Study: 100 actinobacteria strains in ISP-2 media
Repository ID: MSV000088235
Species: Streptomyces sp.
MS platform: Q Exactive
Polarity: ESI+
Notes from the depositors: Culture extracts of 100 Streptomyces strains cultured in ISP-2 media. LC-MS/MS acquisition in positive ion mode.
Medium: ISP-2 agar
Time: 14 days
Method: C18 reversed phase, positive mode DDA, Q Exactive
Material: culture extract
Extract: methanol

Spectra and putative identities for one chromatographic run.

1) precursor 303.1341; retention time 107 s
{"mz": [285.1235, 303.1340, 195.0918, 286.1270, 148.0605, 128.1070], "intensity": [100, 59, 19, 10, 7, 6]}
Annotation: Composition C16H19N2O4+; not identified further.
Peak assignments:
  303.1340 = C16H19N2O4+ (precursor)
  285.1235 = C16H17N2O3+
  195.0918 = C13H11N2+
  148.0605 = C5H10NO4+
  128.1070 = C7H14NO+

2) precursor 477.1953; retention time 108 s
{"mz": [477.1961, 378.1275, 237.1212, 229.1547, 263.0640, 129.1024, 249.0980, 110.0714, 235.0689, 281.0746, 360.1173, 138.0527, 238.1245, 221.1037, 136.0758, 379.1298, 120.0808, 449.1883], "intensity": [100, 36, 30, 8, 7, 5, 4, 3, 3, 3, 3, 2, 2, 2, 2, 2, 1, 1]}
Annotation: Likely formula C20H30N4O8 ([M+Na]+, ion C20H30N4NaO8+). Likely class: Polypeptides.
Possible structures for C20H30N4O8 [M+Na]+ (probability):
  CC(C)C(NC(=O)C1CCCN1C(=O)C(CCC(=O)O)NC(=O)C1CCC(=O)N1)C(=O)O (in silico) 0.17
  none of these 0.83
Peak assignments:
  477.1961 = C20H30N4NaO8+ (precursor)
  378.1275 = C15H21N3NaO7+
  281.0746 = C10H14N2NaO6+
  263.0640 = C10H12N2NaO5+
  237.1212 = C10H18N2NaO3+
  235.0689 = C9H12N2NaO4+
  229.1547 = C11H21N2O3+
  138.0527 = C5H9NNaO2+
  136.0758 = C8H10NO+
  129.1024 = C6H13N2O+
  120.0808 = C8H10N+
  110.0714 = C5H8N3+

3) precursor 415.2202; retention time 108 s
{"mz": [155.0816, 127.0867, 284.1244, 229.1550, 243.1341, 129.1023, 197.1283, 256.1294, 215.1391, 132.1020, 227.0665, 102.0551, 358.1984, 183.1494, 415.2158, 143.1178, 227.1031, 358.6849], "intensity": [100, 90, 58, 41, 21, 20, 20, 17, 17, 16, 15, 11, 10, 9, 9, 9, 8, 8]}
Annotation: Likely formula C18H30N4O7 ([M+H]+, ion C18H31N4O7+). Likely class: Polypeptides.
Peak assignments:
  415.2158 = C18H31N4O7+ (precursor)
  358.1984 = C16H28N3O6+
  284.1244 = C12H18N3O5+
  256.1294 = C11H18N3O4+
  243.1341 = C11H19N2O4+
  229.1550 = C11H21N2O3+
  227.1031 = C10H15N2O4+
  227.0665 = C9H11N2O5+
  215.1391 = C10H19N2O3+
  197.1283 = C10H17N2O2+
  183.1494 = C10H19N2O+
  155.0816 = C7H11N2O2+
  143.1178 = C7H15N2O+
  132.1020 = C6H14NO2+
  129.1023 = C6H13N2O+
  127.0867 = C6H11N2O+
  102.0551 = C4H8NO2+

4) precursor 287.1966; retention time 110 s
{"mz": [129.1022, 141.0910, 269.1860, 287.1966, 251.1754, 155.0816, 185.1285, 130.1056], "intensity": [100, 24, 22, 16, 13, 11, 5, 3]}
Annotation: Likely formula C14H26N2O4 ([M+H]+, ion C14H27N2O4+). Likely class: Carboxylic acids and derivatives.
Possible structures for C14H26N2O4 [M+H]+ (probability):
  CC(C)C(O)C(O)C(C)C(=O)NC1CCCCNC1=O (in silico) 0.11
  none of these 0.89
Peak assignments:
  287.1966 = C14H27N2O4+ (precursor)
  269.1860 = C14H25N2O3+
  251.1754 = C14H23N2O2+
  185.1285 = C9H17N2O2+
  155.0816 = C7H11N2O2+
  141.0910 = C8H13O2+
  129.1022 = C6H13N2O+

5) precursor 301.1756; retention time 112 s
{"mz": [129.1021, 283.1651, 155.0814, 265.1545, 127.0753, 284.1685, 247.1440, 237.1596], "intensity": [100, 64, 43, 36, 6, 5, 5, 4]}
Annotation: Likely formula C14H24N2O5 ([M+H]+, ion C14H25N2O5+). Likely class: Carboxylic acids and derivatives.
Peak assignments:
  283.1651 = C14H23N2O4+
  265.1545 = C14H21N2O3+
  247.1440 = C14H19N2O2+
  155.0814 = C7H11N2O2+
  129.1021 = C6H13N2O+
  127.0753 = C7H11O2+

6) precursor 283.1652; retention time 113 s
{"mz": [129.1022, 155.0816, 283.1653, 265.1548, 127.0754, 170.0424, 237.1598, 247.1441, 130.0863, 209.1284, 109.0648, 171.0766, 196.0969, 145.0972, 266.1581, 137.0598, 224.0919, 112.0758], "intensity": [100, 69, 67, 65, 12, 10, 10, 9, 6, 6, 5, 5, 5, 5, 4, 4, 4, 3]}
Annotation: Composition C14H23N2O4+; not identified further. Likely class: Carboxylic acids and derivatives. May be an in-source fragment of 5.
Peak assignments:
  283.1653 = C14H23N2O4+ (precursor)
  265.1548 = C14H21N2O3+
  247.1441 = C14H19N2O2+
  237.1598 = C13H21N2O2+
  209.1284 = C11H17N2O2+
  196.0969 = C10H14NO3+
  171.0766 = C7H11N2O3+
  155.0816 = C7H11N2O2+
  145.0972 = C6H13N2O2+
  130.0863 = C6H12NO2+
  129.1022 = C6H13N2O+
  127.0754 = C7H11O2+
  109.0648 = C7H9O+

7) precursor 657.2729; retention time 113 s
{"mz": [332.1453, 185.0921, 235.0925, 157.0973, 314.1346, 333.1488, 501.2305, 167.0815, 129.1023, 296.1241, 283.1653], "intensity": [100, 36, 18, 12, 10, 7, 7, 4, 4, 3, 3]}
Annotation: Likely formula C27H40N6O13 ([M+H]+, ion C27H41N6O13+). Likely class: Peptidomimetics.
Possible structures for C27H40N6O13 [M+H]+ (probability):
  CC(C)C(NC(=O)C(CC(=O)O)NC(=O)C1CCC(=O)N1)C(=O)N1CCCC1C(=O)NC(CO)C(=O)NC(CCC(=O)O)C(=O)O (in silico) 0.22
  none of these 0.78
Peak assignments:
  332.1453 = C13H22N3O7+
  314.1346 = C13H20N3O6+
  185.0921 = C8H13N2O3+
  157.0973 = C7H13N2O2+

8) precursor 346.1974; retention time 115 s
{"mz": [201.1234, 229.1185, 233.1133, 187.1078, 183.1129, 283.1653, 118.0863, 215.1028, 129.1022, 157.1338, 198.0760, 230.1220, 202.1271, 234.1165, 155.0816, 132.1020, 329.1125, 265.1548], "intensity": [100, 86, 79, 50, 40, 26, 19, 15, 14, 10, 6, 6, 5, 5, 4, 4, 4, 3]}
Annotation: Likely formula C15H27N3O6 ([M+H]+, ion C15H28N3O6+).
Peak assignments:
  283.1653 = C14H23N2O4+
  233.1133 = C9H17N2O5+
  229.1185 = C10H17N2O4+
  215.1028 = C9H15N2O4+
  201.1234 = C9H17N2O3+
  198.0760 = C9H12NO4+
  187.1078 = C8H15N2O3+
  183.1129 = C9H15N2O2+
  157.1338 = C8H17N2O+
  155.0816 = C7H11N2O2+
  132.1020 = C6H14NO2+
  129.1022 = C6H13N2O+
  118.0863 = C5H12NO2+

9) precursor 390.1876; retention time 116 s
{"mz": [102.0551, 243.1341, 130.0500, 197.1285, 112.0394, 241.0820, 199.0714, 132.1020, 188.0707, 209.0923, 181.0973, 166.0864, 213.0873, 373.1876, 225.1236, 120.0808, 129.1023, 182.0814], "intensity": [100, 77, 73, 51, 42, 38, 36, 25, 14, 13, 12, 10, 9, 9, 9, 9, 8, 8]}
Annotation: Likely formula C16H27N3O8 ([M+H]+, ion C16H28N3O8+).
Peak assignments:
  243.1341 = C11H19N2O4+
  241.0820 = C10H13N2O5+
  225.1236 = C11H17N2O3+
  213.0873 = C9H13N2O4+
  209.0923 = C10H13N2O3+
  199.0714 = C8H11N2O4+
  197.1285 = C10H17N2O2+
  188.0707 = C11H10NO2+
  182.0814 = C9H12NO3+
  181.0973 = C9H13N2O2+
  166.0864 = C9H12NO2+
  132.1020 = C6H14NO2+
  130.0500 = C5H8NO3+
  129.1023 = C6H13N2O+
  120.0808 = C8H10N+
  112.0394 = C5H6NO2+
  102.0551 = C4H8NO2+

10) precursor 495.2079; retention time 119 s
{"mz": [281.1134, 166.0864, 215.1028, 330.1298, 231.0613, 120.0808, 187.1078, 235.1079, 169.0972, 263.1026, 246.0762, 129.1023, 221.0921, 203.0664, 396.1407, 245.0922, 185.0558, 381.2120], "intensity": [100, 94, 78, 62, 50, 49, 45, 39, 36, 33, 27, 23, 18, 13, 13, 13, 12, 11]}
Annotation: Likely formula C22H30N4O9 ([M+H]+, ion C22H31N4O9+). Likely class: Polypeptides.
Possible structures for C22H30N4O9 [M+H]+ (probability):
  CC(C)C(N)C(=O)NC(CC(=O)O)C(=O)NC(CC(=O)O)C(=O)NC(Cc1ccccc1)C(=O)O (in silico) 0.16
  none of these 0.84
Peak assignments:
  396.1407 = C17H22N3O8+
  381.2120 = C18H29N4O5+
  330.1298 = C13H20N3O7+
  281.1134 = C13H17N2O5+
  263.1026 = C13H15N2O4+
  246.0762 = C13H12NO4+
  245.0922 = C13H13N2O3+
  235.1079 = C12H15N2O3+
  231.0613 = C8H11N2O6+
  221.0921 = C11H13N2O3+
  215.1028 = C9H15N2O4+
  203.0664 = C7H11N2O5+
  187.1078 = C8H15N2O3+
  185.0558 = C7H9N2O4+
  169.0972 = C8H13N2O2+
  166.0864 = C9H12NO2+
  129.1023 = C6H13N2O+
  120.0808 = C8H10N+

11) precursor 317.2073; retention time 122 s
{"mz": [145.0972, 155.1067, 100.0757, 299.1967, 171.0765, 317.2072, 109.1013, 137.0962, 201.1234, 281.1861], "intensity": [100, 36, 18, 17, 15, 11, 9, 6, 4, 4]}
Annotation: Likely formula C15H28N2O5 ([M+H]+, ion C15H29N2O5+). Likely class: Carboxylic acids and derivatives.
Peak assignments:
  317.2072 = C15H29N2O5+ (precursor)
  299.1967 = C15H27N2O4+
  201.1234 = C9H17N2O3+
  171.0765 = C7H11N2O3+
  155.1067 = C9H15O2+
  145.0972 = C6H13N2O2+
  137.0962 = C9H13O+
  109.1013 = C8H13+
  100.0757 = C5H10NO+

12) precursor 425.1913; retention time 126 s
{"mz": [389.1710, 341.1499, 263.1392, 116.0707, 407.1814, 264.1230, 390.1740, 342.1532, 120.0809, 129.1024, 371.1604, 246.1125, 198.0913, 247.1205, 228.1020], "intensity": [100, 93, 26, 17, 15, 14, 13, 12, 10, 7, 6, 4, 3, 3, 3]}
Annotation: Likely formula C20H28N2O8 ([M+H]+, ion C20H29N2O8+). Likely class: Carboxylic acids and derivatives.
Possible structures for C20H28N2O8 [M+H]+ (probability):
  O=C(CNC(Cc1ccccc1)C(=O)N1CCCC1C(=O)O)C(O)C(O)C(O)CO (in silico) 0.16
  O=C(O)C1CCCN1C(=O)C(Cc1ccccc1)NCC1(O)OC(CO)C(O)C1O (in silico) 0.03
  none of these 0.81
Peak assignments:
  407.1814 = C20H27N2O7+
  389.1710 = C20H25N2O6+
  371.1604 = C20H23N2O5+
  341.1499 = C19H21N2O4+
  264.1230 = C14H18NO4+
  263.1392 = C14H19N2O3+
  129.1024 = C6H13N2O+
  120.0809 = C8H10N+
  116.0707 = C5H10NO2+

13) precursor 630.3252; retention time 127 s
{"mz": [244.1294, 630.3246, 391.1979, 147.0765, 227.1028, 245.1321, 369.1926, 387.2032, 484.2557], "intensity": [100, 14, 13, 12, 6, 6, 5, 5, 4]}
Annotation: Likely formula C30H43N7O8 ([M+H]+, ion C30H44N7O8+). Likely class: Polypeptides.
Possible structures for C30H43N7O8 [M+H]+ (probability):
  NCCCCC(NC(=O)C1CCC(=O)N1)C(=O)NC(Cc1ccccc1)C(=O)N1CCCC1C(=O)NC(CCC(N)=O)C(=O)O (in silico) 0.23
  none of these 0.77
Peak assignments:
  630.3246 = C30H44N7O8+ (precursor)
  391.1979 = C19H27N4O5+
  147.0765 = C5H11N2O3+

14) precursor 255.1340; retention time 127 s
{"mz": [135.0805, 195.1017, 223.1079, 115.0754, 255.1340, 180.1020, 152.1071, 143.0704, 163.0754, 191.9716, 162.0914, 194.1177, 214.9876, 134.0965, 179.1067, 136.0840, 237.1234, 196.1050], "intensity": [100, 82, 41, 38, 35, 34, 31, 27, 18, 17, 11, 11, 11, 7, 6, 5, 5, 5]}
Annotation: Best ion formula, uncertain: C12H19N2O4+.
Peak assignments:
  255.1340 = C12H19N2O4+ (precursor)
  237.1234 = C12H17N2O3+
  223.1079 = C11H15N2O3+
  195.1017 = C11H15O3+
  194.1177 = C11H16NO2+
  180.1020 = C10H14NO2+
  179.1067 = C11H15O2+
  163.0754 = C10H11O2+
  162.0914 = C10H12NO+
  152.1071 = C9H14NO+
  143.0704 = C7H11O3+
  135.0805 = C9H11O+
  134.0965 = C9H12N+
  115.0754 = C6H11O2+

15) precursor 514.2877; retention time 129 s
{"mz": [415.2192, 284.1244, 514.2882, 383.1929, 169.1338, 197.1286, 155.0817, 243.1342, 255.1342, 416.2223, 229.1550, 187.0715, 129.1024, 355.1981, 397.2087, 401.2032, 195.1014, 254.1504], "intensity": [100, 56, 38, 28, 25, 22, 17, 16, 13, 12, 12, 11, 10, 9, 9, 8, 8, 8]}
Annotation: Likely formula C23H39N5O8 ([M+H]+, ion C23H40N5O8+).
Peak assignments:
  514.2882 = C23H40N5O8+ (precursor)
  415.2192 = C18H31N4O7+
  401.2032 = C17H29N4O7+
  397.2087 = C18H29N4O6+
  383.1929 = C17H27N4O6+
  355.1981 = C16H27N4O5+
  284.1244 = C12H18N3O5+
  255.1342 = C12H19N2O4+
  254.1504 = C12H20N3O3+
  243.1342 = C11H19N2O4+
  229.1550 = C11H21N2O3+
  197.1286 = C10H17N2O2+
  195.1014 = C11H15O3+
  187.0715 = C7H11N2O4+
  169.1338 = C9H17N2O+
  155.0817 = C7H11N2O2+
  129.1024 = C6H13N2O+

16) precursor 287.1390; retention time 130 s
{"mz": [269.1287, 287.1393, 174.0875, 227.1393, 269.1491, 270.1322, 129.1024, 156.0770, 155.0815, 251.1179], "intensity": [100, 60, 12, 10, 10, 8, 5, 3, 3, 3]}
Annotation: Best ion formula, uncertain: C16H19N2O3+.
Possible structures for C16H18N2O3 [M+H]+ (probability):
  OCC(O)C(O)CCc1nccc2c1[nH]c1ccccc12 (in silico) 0.12
  Epiisopiloturine, Cn1cnc(CC2COC(=O)C2C(O)c2ccccc2)c1 0.05
  Pilosine, Cn1cncc1CC1COC(=O)C1C(O)c1ccccc1 0.04
  none of these 0.79
Peak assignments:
  287.1393 = C16H19N2O3+ (precursor)
  269.1287 = C16H17N2O2+
  129.1024 = C6H13N2O+

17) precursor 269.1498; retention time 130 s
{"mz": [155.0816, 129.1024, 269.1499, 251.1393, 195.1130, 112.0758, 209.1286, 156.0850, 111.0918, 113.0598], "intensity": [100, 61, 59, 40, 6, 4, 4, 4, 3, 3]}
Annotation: Best ion formula, uncertain: C13H21N2O4+.
Peak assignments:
  269.1499 = C13H21N2O4+ (precursor)
  251.1393 = C13H19N2O3+
  195.1130 = C10H15N2O2+
  155.0816 = C7H11N2O2+
  129.1024 = C6H13N2O+

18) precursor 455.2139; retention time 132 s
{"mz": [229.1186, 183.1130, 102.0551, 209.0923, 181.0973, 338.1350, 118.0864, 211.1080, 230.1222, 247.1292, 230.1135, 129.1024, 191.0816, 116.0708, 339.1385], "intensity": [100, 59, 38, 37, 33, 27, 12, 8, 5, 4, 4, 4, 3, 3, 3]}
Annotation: Composition C20H31N4O8+; not identified further.
Peak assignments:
  338.1350 = C15H20N3O6+
  229.1186 = C10H17N2O4+
  211.1080 = C10H15N2O3+
  209.0923 = C10H13N2O3+
  183.1130 = C9H15N2O2+
  181.0973 = C9H13N2O2+
  118.0864 = C5H12NO2+
  102.0551 = C4H8NO2+

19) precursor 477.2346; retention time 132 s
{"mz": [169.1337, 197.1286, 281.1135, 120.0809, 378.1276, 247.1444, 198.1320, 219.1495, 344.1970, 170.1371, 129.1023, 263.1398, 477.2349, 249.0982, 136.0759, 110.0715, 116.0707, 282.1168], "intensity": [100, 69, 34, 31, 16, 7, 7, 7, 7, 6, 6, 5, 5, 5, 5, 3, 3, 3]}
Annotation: Likely formula C23H32N4O7 ([M+H]+, ion C23H33N4O7+). Likely class: Polypeptides.
Possible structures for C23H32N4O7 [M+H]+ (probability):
  CC(C)C(NC(=O)C1CCCN1)C(=O)NC(Cc1ccccc1)C(=O)NC(CC(=O)O)C(=O)O (in silico) 0.17
  none of these 0.83
Peak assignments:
  477.2349 = C23H33N4O7+ (precursor)
  378.1276 = C17H20N3O7+
  344.1970 = C19H26N3O3+
  281.1135 = C13H17N2O5+
  263.1398 = C14H19N2O3+
  247.1444 = C14H19N2O2+
  219.1495 = C13H19N2O+
  197.1286 = C10H17N2O2+
  169.1337 = C9H17N2O+
  136.0759 = C8H10NO+
  129.1023 = C6H13N2O+
  120.0809 = C8H10N+

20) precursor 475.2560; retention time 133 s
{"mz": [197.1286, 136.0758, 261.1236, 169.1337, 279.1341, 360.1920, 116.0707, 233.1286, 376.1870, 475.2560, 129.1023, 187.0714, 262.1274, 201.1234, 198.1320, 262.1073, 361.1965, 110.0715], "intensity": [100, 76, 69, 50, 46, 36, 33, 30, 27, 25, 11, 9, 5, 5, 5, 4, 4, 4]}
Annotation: Likely formula C24H34N4O6 ([M+H]+, ion C24H35N4O6+). Likely class: Polypeptides.
Possible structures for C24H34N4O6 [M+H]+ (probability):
  CC(C)C(N)C(=O)N1CCCC1C(=O)NC(Cc1ccc(O)cc1)C(=O)N1CCCC1C(=O)O (in silico) 0.23
  none of these 0.77
Peak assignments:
  475.2560 = C24H35N4O6+ (precursor)
  376.1870 = C19H26N3O5+
  360.1920 = C19H26N3O4+
  279.1341 = C14H19N2O4+
  262.1073 = C14H16NO4+
  261.1236 = C14H17N2O3+
  233.1286 = C13H17N2O2+
  201.1234 = C9H17N2O3+
  197.1286 = C10H17N2O2+
  187.0714 = C7H11N2O4+
  169.1337 = C9H17N2O+
  136.0758 = C8H10NO+
  129.1023 = C6H13N2O+
  116.0707 = C5H10NO2+

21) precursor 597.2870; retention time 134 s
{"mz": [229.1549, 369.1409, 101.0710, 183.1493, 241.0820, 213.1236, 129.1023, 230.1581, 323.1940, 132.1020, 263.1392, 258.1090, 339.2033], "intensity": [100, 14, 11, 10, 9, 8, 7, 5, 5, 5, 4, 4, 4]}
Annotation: Likely formula C26H40N6O10 ([M+H]+, ion C26H41N6O10+).
Peak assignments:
  369.1409 = C15H21N4O7+
  263.1392 = C14H19N2O3+
  229.1549 = C11H21N2O3+
  213.1236 = C10H17N2O3+
  183.1493 = C10H19N2O+
  132.1020 = C6H14NO2+
  129.1023 = C6H13N2O+
  101.0710 = C4H9N2O+

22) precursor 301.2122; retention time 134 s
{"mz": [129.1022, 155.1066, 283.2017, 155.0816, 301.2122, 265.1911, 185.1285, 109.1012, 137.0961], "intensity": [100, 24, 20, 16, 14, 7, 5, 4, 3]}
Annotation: Composition C15H29N2O4+; not identified further. Likely class: Carboxylic acids and derivatives.
Peak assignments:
  301.2122 = C15H29N2O4+ (precursor)
  283.2017 = C15H27N2O3+
  265.1911 = C15H25N2O2+
  185.1285 = C9H17N2O2+
  155.1066 = C9H15O2+
  155.0816 = C7H11N2O2+
  129.1022 = C6H13N2O+
  109.1012 = C8H13+

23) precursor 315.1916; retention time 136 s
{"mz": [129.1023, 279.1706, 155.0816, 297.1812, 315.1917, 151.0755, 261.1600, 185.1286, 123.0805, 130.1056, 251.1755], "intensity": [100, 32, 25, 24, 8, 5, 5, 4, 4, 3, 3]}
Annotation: Likely formula C15H26N2O5 ([M+H]+, ion C15H27N2O5+). Likely class: Carboxylic acids and derivatives.
Possible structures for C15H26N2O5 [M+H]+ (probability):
  CC(C)C=CC(O)C(O)C(O)C(=O)NC1CCCCNC1=O 0.11
  none of these 0.89
Peak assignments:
  315.1917 = C15H27N2O5+ (precursor)
  297.1812 = C15H25N2O4+
  279.1706 = C15H23N2O3+
  261.1600 = C15H21N2O2+
  155.0816 = C7H11N2O2+
  151.0755 = C9H11O2+
  129.1023 = C6H13N2O+

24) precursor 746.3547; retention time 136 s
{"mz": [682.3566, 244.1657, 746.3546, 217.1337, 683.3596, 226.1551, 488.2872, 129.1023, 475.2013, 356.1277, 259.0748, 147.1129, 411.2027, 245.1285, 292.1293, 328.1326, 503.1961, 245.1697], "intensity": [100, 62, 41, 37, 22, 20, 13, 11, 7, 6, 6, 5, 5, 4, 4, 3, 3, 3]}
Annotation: Likely formula C35H51N7O9S ([M+H]+, ion C35H52N7O9S+). Likely class: Polypeptides.
Possible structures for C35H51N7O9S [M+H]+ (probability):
  CS(=O)CCC(NC(=O)C1CCC(=O)N1)C(=O)N1CCCC1C(=O)NC(Cc1ccccc1)C(=O)N1CCCC1C(=O)NC(CCCCN)C(=O)O (in silico) 0.20
  none of these 0.80
Peak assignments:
  746.3546 = C35H52N7O9S+ (precursor)
  245.1285 = C14H17N2O2+
  244.1657 = C11H22N3O3+
  226.1551 = C11H20N3O2+
  217.1337 = C13H17N2O+
  147.1129 = C6H15N2O2+
  129.1023 = C6H13N2O+

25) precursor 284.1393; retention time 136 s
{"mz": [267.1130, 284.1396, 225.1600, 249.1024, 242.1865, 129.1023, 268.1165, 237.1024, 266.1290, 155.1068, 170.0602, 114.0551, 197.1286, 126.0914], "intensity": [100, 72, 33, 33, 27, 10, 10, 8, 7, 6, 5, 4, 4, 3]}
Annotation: Composition C16H18N3O2+; not identified further.
Peak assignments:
  284.1396 = C16H18N3O2+ (precursor)
  267.1130 = C16H15N2O2+
  266.1290 = C16H16N3O+
  249.1024 = C16H13N2O+
  237.1024 = C15H13N2O+
  170.0602 = C11H8NO+
  129.1023 = C6H13N2O+

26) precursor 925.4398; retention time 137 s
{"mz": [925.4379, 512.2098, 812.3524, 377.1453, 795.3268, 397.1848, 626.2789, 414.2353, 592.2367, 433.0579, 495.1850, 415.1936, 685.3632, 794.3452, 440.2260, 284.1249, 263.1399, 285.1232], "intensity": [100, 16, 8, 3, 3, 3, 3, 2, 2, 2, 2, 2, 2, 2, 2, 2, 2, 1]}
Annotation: No confident match or formula.

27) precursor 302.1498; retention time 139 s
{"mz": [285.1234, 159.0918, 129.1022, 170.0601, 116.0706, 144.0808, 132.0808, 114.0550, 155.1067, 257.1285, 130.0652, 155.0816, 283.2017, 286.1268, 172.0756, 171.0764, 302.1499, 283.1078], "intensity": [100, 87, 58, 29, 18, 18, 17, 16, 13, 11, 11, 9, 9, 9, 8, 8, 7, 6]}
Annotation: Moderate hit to trp-pro, NC(Cc1c[nH]c2ccccc12)C(=O)N1CCCC1C(=O)O; C16H19N3O3 as [M+H]+. The formula is firmer than the structure. Class: Organic acids and derivatives / Carboxylic acids and derivatives.
Peak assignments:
  302.1499 = C16H20N3O3+ (precursor)
  285.1234 = C16H17N2O3+
  257.1285 = C15H17N2O2+
  170.0601 = C11H8NO+
  159.0918 = C10H11N2+
  144.0808 = C10H10N+
  132.0808 = C9H10N+

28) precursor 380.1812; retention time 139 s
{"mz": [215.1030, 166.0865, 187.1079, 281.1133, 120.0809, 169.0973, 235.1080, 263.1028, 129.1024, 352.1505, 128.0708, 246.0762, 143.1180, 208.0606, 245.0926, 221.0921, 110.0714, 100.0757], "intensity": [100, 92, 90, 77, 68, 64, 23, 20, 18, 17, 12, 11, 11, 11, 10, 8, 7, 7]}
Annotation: Likely formula C18H25N3O6 ([M+H]+, ion C18H26N3O6+).
Possible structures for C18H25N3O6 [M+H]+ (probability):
  Val-Asp-Phe, CC(C)C(N)C(=O)NC(CC(=O)O)C(=O)NC(Cc1ccccc1)C(=O)O 0.43
  none of these 0.57
Peak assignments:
  352.1505 = C16H22N3O6+
  281.1133 = C13H17N2O5+
  263.1028 = C13H15N2O4+
  246.0762 = C13H12NO4+
  245.0926 = C13H13N2O3+
  235.1080 = C12H15N2O3+
  221.0921 = C11H13N2O3+
  215.1030 = C9H15N2O4+
  208.0606 = C10H10NO4+
  187.1079 = C8H15N2O3+
  169.0973 = C8H13N2O2+
  166.0865 = C9H12NO2+
  143.1180 = C7H15N2O+
  129.1024 = C6H13N2O+
  128.0708 = C6H10NO2+
  120.0809 = C8H10N+
  110.0714 = C5H8N3+
  100.0757 = C5H10NO+

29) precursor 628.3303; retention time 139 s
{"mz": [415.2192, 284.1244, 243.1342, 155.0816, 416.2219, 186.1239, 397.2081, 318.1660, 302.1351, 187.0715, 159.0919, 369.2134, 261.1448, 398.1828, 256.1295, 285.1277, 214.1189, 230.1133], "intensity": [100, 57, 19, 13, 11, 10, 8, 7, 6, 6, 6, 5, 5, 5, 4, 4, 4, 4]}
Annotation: Likely formula C27H45N7O10 ([M+H]+, ion C27H46N7O10+).
Possible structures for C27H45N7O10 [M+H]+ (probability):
  CCC(C)C(NC(=O)C(CCC(=O)O)NC(=O)CNC(=O)C1CCCN1C(=O)C(NC(=O)C(N)CC(N)=O)C(C)C)C(=O)O (in silico) 0.08
  CC(C)CC(NC(=O)C(CCC(=O)O)NC(=O)CNC(=O)C1CCCN1C(=O)C(NC(=O)C(N)CC(N)=O)C(C)C)C(=O)O (in silico) 0.03
  none of these 0.89
Peak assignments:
  415.2192 = C18H31N4O7+
  398.1828 = C19H28NO8+
  187.0715 = C7H11N2O4+
  186.1239 = C8H16N3O2+
  159.0919 = C10H11N2+
  155.0816 = C7H11N2O2+
